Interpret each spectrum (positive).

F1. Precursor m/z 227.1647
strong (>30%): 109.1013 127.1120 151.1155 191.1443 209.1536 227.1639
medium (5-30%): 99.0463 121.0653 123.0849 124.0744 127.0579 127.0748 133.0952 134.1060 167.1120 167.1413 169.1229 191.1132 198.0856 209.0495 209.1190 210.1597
Ion formula C13H23O3+; adduct and structure open. Confidence 0.91. Elutes at 2.9 min.
Peak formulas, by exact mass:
- 227.1639 C13H23O3+ (precursor)
- 209.1536 C13H21O2+ (loss of H2O)
- 191.1443 C13H19O+ (loss of 2 H2O)
- 169.1229 C10H17O2+ (loss of C3H6O)
- 167.1413 C11H19O+ (loss of C2H4O2)
- 127.1120 C8H15O+
- 127.0748 C7H11O2+
- 121.0653 C8H9O+
- 109.1013 C8H13+

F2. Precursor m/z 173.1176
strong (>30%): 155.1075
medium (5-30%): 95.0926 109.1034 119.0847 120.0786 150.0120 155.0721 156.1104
Likely formula C9H16O3 ([M+H]+, ion C9H17O3+). Confidence 0.93. Elutes at 3.8 min.
Peak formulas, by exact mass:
- 155.1075 C9H15O2+ (loss of H2O)
- 119.0847 C9H11+ (loss of 3 H2O)
Structure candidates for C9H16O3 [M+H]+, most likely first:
- FA 9:1+1O, O=CCCCCCCCC(=O)O, p=0.06
- 4-oxononanoic acid, CCCCCC(=O)CCC(=O)O, p=0.04
- none of these, p=0.90

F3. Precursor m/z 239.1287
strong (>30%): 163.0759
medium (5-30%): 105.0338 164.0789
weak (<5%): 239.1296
Likely formula C13H18O4 ([M+H]+, ion C13H19O4+). Likely class: Benzene and substituted derivatives. Confidence 1.00. Elutes at 3.9 min.
Peak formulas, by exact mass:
- 239.1296 C13H19O4+ (precursor)
- 163.0759 C10H11O2+ (loss of C3H8O2)
- 105.0338 C7H5O+
Structure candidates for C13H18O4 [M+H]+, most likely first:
- 1-(2-hydroxypropoxy)propan-2-yl benzoate, CC(O)COCC(C)OC(=O)c1ccccc1, p=0.30
- 3-(3-hydroxypropoxy)propyl benzoate, O=C(OCCCOCCCO)c1ccccc1, p=0.12
- 2-(2-hydroxypropoxy)propyl benzoate, CC(O)COC(C)COC(=O)c1ccccc1, p=0.06
- 1-(1-hydroxypropan-2-yloxy)propan-2-yl benzoate, CC(CO)OCC(C)OC(=O)c1ccccc1, p=0.06
- 2-(1-hydroxypropan-2-yloxy)propyl benzoate, CC(CO)OC(C)COC(=O)c1ccccc1, p=0.03
- none of these, p=0.43

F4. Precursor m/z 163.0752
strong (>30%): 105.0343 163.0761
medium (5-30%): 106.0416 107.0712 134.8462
Ion formula C10H11O2+; adduct and structure open. Confidence 1.00. Elutes at 3.6 min.
Peak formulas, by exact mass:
- 163.0761 C10H11O2+ (precursor)
- 105.0343 C7H5O+ (loss of C3H6O)
Structure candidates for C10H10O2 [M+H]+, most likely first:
- Benzoylacetone, CC(=O)CC(=O)c1ccccc1, p=0.50
- Allyl benzoate, C=CCOC(=O)c1ccccc1, p=0.14
- none of these, p=0.36

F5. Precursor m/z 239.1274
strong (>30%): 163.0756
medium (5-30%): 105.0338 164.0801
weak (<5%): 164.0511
Likely formula C13H18O4 ([M+H]+, ion C13H19O4+). Confidence 1.00. Elutes at 4.0 min.
Peak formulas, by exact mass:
- 163.0756 C10H11O2+ (loss of C3H8O2)
- 105.0338 C7H5O+
Structure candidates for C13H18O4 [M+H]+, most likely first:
- 1-(2-hydroxypropoxy)propan-2-yl benzoate, CC(O)COCC(C)OC(=O)c1ccccc1, p=0.30
- 3-(3-hydroxypropoxy)propyl benzoate, O=C(OCCCOCCCO)c1ccccc1, p=0.12
- 2-(2-hydroxypropoxy)propyl benzoate, CC(O)COC(C)COC(=O)c1ccccc1, p=0.06
- 1-(1-hydroxypropan-2-yloxy)propan-2-yl benzoate, CC(CO)OCC(C)OC(=O)c1ccccc1, p=0.06
- 2-(1-hydroxypropan-2-yloxy)propyl benzoate, CC(CO)OC(C)COC(=O)c1ccccc1, p=0.03
- none of these, p=0.43

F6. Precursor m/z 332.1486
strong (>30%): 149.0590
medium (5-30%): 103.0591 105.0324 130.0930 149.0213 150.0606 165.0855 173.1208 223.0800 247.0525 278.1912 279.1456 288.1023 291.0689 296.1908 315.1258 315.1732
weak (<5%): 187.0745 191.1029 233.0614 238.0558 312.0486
Ion formula C18H22NO5+; adduct and structure open. Confidence 0.93. Elutes at 2.7 min.
Peak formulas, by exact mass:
- 315.1258 C18H19O5+ (loss of NH3)
- 233.0614 C16H9O2+ (loss of C2H13NO3)
- 187.0745 C12H11O2+
- 149.0590 C9H9O2+
- 105.0324 C7H5O+

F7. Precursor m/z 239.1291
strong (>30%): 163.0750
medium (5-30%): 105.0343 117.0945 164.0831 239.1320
Likely formula C13H18O4 ([M+H]+, ion C13H19O4+). Confidence 1.00. Elutes at 0.9 min.
Peak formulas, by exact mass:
- 163.0750 C10H11O2+ (loss of C3H8O2)
- 105.0343 C7H5O+
Structure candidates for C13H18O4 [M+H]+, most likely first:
- 1-(2-hydroxypropoxy)propan-2-yl benzoate, CC(O)COCC(C)OC(=O)c1ccccc1, p=0.30
- 3-(3-hydroxypropoxy)propyl benzoate, O=C(OCCCOCCCO)c1ccccc1, p=0.12
- 2-(2-hydroxypropoxy)propyl benzoate, CC(O)COC(C)COC(=O)c1ccccc1, p=0.06
- 1-(1-hydroxypropan-2-yloxy)propan-2-yl benzoate, CC(CO)OCC(C)OC(=O)c1ccccc1, p=0.06
- 2-(1-hydroxypropan-2-yloxy)propyl benzoate, CC(CO)OC(C)COC(=O)c1ccccc1, p=0.03
- none of these, p=0.43

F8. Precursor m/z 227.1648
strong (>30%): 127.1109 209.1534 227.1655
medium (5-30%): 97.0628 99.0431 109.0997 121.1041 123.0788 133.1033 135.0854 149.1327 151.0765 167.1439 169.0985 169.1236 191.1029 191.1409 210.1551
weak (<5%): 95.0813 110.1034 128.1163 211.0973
Likely formula C13H22O3 ([M+H]+, ion C13H23O3+). Confidence 0.92. Elutes at 2.9 min.
Peak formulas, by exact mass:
- 227.1655 C13H23O3+ (precursor)
- 209.1534 C13H21O2+ (loss of H2O)
- 169.1236 C10H17O2+ (loss of C3H6O)
- 167.1439 C11H19O+ (loss of C2H4O2)
- 149.1327 C11H17+ (loss of C2H6O3)
- 127.1109 C8H15O+
- 123.0788 C8H11O+
- 109.0997 C8H13+
- 99.0431 C5H7O2+

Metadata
Organism: Homo sapiens
Acquired on: maXis
Preparation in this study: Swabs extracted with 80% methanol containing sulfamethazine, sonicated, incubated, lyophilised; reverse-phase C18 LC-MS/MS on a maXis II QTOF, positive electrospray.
Run details: material: skin swab; method: reverse phase C18, positive ESI, maXis II; extract: 80% methanol; treatment: decomposition of donor body outdoors; clinical group: deceased
Study: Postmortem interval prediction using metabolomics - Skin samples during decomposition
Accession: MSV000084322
